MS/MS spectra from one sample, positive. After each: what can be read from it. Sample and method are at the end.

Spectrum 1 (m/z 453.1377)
* 139.0391 100 <C7H7O3+>
* 123.0441 59 <C7H7O2+>
* 165.0550 23 <C9H9O3+>
* 85.0284 22 <C4H5O2+>
* 147.0441 16 <C9H7O2+>
* 291.0863 11 <C15H15O6+>
* 140.0682 9
* 273.0771 8 <C15H13O5+>
* 140.0424 6
* 69.0339 4 <C4H5O+>
* 181.0835 4
C21H25O11+; most likely C21H24O11 as [M+H]+. No structure assigned. Likely class: Flavonoids. (p = 0.98). Observed at 1.2 min.
Structure candidates for C21H24O11 [M+H]+, most likely first: 0.50 Catechin 7-O-glucopyranoside, OCC1OC(Oc2cc(O)c3c(c2)OC(c2ccc(O)c(O)c2)C(O)C3)C(O)C(O)C1O | 0.17 Catechin-5-O-glucoside, OCC1OC(Oc2cc(O)cc3c2CC(O)C(c2ccc(O)c(O)c2)O3)C(O)C(O)C1O | 0.07 Catechin 4'-O-glucopyranoside, OCC1OC(Oc2ccc(C3Oc4cc(O)cc(O)c4CC3O)cc2O)C(O)C(O)C1O | 0.05 Catechin 3'-glucoside, OCC1OC(Oc2cc(C3Oc4cc(O)cc(O)c4CC3O)ccc2O)C(O)C(O)C1O | 0.21 other

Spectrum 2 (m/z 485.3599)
* 102.0914 100 <C5H12NO+>
* 485.3579 64 <C26H49N2O6+ (precursor)>
* 184.1696 54 <C11H22NO+>
* 140.0679 19
* 302.1957 6 <C15H28NO5+>
* 202.1068 6 <C9H16NO4+>
* 84.0808 5 <C5H10N+>
* 476.0569 4
* 128.1073 4 <C7H14NO+>
* 477.8404 4
C26H49N2O6+; most likely C26H48N2O6 as [M+H]+. No structure assigned. (p = 0.95). Observed at 1.1 min.
Structure candidates for C26H48N2O6 [M+H]+, most likely first: 0.49 CC1(C)CC(OC(=O)CCC(=O)OC2CC(C)(C)N(CCO)C(C)(C)C2)CC(C)(C)N1CCO | 0.05 CCON1C(C)(C)CC(OC(=O)CCC(=O)OC2CC(C)(C)N(OCC)C(C)(C)C2)CC1(C)C | 0.46 other

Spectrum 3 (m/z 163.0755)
* 105.0336 100 <C7H5O+ loss of C3H6O>
* 163.0755 31 <C10H11O2+ (precursor)>
* 85.0286 20 <C4H5O2+ loss of C6H6>
* 84.9599 17
* 69.0338 8 <C4H5O+ loss of C6H6O>
* 106.0369 8
* 99.0441 7 <C5H7O2+ loss of C5H4>
* 56.9653 7
* 127.0398 6
* 120.0809 5
* 119.0179 4
* 117.0547 4
* 103.0393 4
Composition C10H11O2+; not identified further. (p = 1.00). Observed at 0.4 min.
Structure candidates, most likely first: 0.26 Benzoylacetone, CC(=O)CC(=O)c1ccccc1 as [M+H]+ | 0.06 3-hydroxypropyl benzoate, O=C(OCCCO)c1ccccc1 as [M+H-H2O]+ | 0.06 Allyl benzoate, C=CCOC(=O)c1ccccc1 as [M+H]+ | 0.04 CC(C)C(=O)c1ccc(O)c(O)c1 as [M+H-H2O]+ | 0.58 other

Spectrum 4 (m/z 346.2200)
* 102.0914 100 <C5H12NO+>
* 346.2230 42 <C17H32NO6+ (precursor)>
* 123.1167 16 <C9H15+>
* 81.0699 6 <C6H9+>
* 232.9277 5
* 62.0605 5 <C2H8NO+>
* 103.0948 5
* 137.0596 5 <C8H9O2+>
* 114.0915 4 <C6H12NO+>
* 145.0494 4 <C6H9O4+>
C17H32NO6+; most likely C17H31NO6 as [M+H]+. No structure assigned. (p = 0.98). Observed at 1.1 min.
Structure candidates for C17H31NO6 [M+H]+, most likely first: 0.16 CC1(C)CC(OC(=O)CCC(=O)OCCO)CC(C)(C)N1CCO (in silico) | 0.05 CC1(C)CC(OCCOC(=O)CCC(=O)O)CC(C)(C)N1CCO (in silico) | 0.79 other

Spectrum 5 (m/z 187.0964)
* 123.0805 100 <C8H11O+ loss of CH2O2 + H2O>
* 81.0701 73 <C6H9+>
* 62.0605 70
* 163.9404 69
* 141.0909 64 <C8H13O2+ loss of CH2O2>
* 127.0390 58 <C6H7O3+ loss of C3H8O>
* 169.0497 54
* 140.0705 52
* 95.0856 46 <C7H11+ loss of C2H4O4>
* 151.0755 45 <C9H11O2+ loss of 2 H2O>
* 55.9349 43
* 99.0442 42 <C5H7O2+ loss of C4H8O2>
* 123.9454 40
* 155.0340 39
C9H15O4+; most likely C9H14O4 as [M+H]+. No structure assigned. (p = 0.96). Observed at 0.6 min.

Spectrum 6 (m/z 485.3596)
* 102.0915 100 <C5H12NO+>
* 485.3585 78 <C26H49N2O6+ (precursor)>
* 184.1697 44 <C11H22NO+>
* 140.0684 12
* 202.1070 9 <C9H16NO4+>
* 84.0810 6 <C5H10N+>
* 302.1956 5 <C15H28NO5+>
* 327.0378 5
* 385.2696 4 <C20H37N2O5+>
C26H49N2O6+; most likely C26H48N2O6 as [M+H]+. No structure assigned. (p = 0.96). Observed at 1.3 min.
Structure candidates for C26H48N2O6 [M+H]+, most likely first: 0.49 CC1(C)CC(OC(=O)CCC(=O)OC2CC(C)(C)N(CCO)C(C)(C)C2)CC(C)(C)N1CCO | 0.05 CCON1C(C)(C)CC(OC(=O)CCC(=O)OC2CC(C)(C)N(OCC)C(C)(C)C2)CC1(C)C | 0.46 other

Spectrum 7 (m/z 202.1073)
* 125.0597 100 <C7H9O2+ loss of C2H7NO2>
* 185.0809 65 <C9H13O4+ loss of NH3>
* 167.0703 47 <C9H11O3+ loss of H2O + NH3>
* 139.0753 28 <C8H11O2+ loss of CH5NO2>
* 99.0441 18 <C5H7O2+>
* 149.0599 16 <C9H9O2+ loss of 2 H2O + NH3>
* 121.0647 15 <C8H9O+ loss of CH7NO3>
* 109.0648 14 <C7H9O+ loss of C2H7NO3>
* 97.0648 12 <C6H9O+>
* 86.0601 10
* 111.0804 10 <C7H11O+ loss of C2H5NO3>
* 113.0962 8 <C7H13O+ loss of C2H3NO3>
* 95.0856 8 <C7H11+>
* 95.0490 8 <C6H7O+>
Composition C9H16NO4+; not identified further. (p = 1.00). Observed at 0.9 min.

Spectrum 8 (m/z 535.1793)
* 535.1802 100 <C24H32NaO12+ (precursor)>
* 175.0362 34 <C8H8NaO3+>
* 373.1283 19 <C20H21O7+>
* 198.0876 12
* 299.0615 8 <C9H15O11+>
* 140.0678 6
* 108.0539 5
* 398.8904 5
* 75.0911 4
C24H32NaO12+; most likely C24H32O12 as [M+Na]+. No structure assigned. (p = 0.92). Observed at 1.1 min.

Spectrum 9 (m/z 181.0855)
* 181.0854 100 <C10H13O3+ (precursor)>
* 135.0804 95 <C9H11O+ loss of CH2O2>
* 123.0442 88 <C7H7O2+ loss of C3H6O>
* 105.0334 85 <C7H5O+ loss of C3H8O2>
* 163.0754 76 <C10H11O2+ loss of H2O>
* 121.0647 72 <C8H9O+ loss of C2H4O2>
* 95.0492 66 <C6H7O+ loss of C4H6O2>
* 99.0442 63 <C5H7O2+ loss of C5H6O>
* 111.9684 57
* 139.0752 54 <C8H11O2+ loss of C2H2O>
* 107.0857 47 <C8H11+ loss of C2H2O3>
* 56.9653 42
* 93.0700 39 <C7H9+ loss of C3H4O3>
* 79.0544 34 <C6H7+>
Composition C10H13O3+; not identified further. (p = 0.99). Observed at 0.6 min.

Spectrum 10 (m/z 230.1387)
* 133.1012 100 <C10H13+ loss of CH7NO4>
* 193.1224 68
* 175.1118 62
* 97.0649 54 <C6H9O+>
* 115.0948 51
* 114.0912 40
* 130.1227 29
* 99.0442 28 <C5H7O2+>
* 116.0966 25
* 135.0805 25 <C9H11O+ loss of C2H9NO3>
* 93.0701 22 <C7H9+>
* 111.0805 22 <C7H11O+>
* 90.0914 21
* 123.0805 19 <C8H11O+>
Composition C11H20NO4+; not identified further. (p = 1.00). Observed at 1.1 min.

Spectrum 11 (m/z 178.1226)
* 178.1227 100 <C11H16NO+ (precursor)>
* 119.0492 47 <C8H7O+ loss of C3H9N>
* 136.0734 23
* 58.0656 19 <C3H8N+>
* 128.9507 16
* 105.0336 14 <C7H5O+ loss of C4H11N>
* 99.0805 13 <C6H11O+ loss of C5H5N>
* 147.0442 11
* 91.0543 10 <C7H7+ loss of C4H9NO>
* 146.9616 10
* 97.0647 7 <C6H9O+ loss of C5H7N>
* 73.0287 6
* 135.9453 6
* 81.0700 6 <C6H9+ loss of C5H7NO>
Composition C11H16NO+; not identified further. (p = 1.00). Observed at 1.1 min.
Structure candidates, most likely first: 0.16 Deterenol, CC(C)NCC(O)c1ccc(O)cc1 as [M+H-H2O]+ | 0.09 trimethyl(phenacyl)azanium, C[N+](C)(C)CC(=O)c1ccccc1 as [M]+ | 0.75 other

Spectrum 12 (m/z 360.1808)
* 163.0755 100 <C10H11O2+>
* 105.0335 41 <C7H5O+>
* 181.0494 41 <C9H9O4+>
* 197.1286 26
* 199.1447 14
* 167.0704 14 <C9H11O3+>
* 157.0832 13
* 164.0789 8
* 123.0442 8 <C7H7O2+>
* 149.0597 8 <C9H9O2+>
* 209.0446 6 <C10H9O5+>
* 137.0595 6 <C8H9O2+>
* 191.0346 5 <C10H7O4+>
* 163.0378 5
Composition C20H26NO5+; not identified further. (p = 0.91). Observed at 0.6 min.

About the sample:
Organism or sample type: Homo sapiens
Acquired on: Q Exactive
Study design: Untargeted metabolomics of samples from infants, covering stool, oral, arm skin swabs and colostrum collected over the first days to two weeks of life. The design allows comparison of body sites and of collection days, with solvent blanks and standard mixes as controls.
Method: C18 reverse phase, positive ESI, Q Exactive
Time: day 4
Extract: ethanol-water (9:1)
Material: arm skin swab
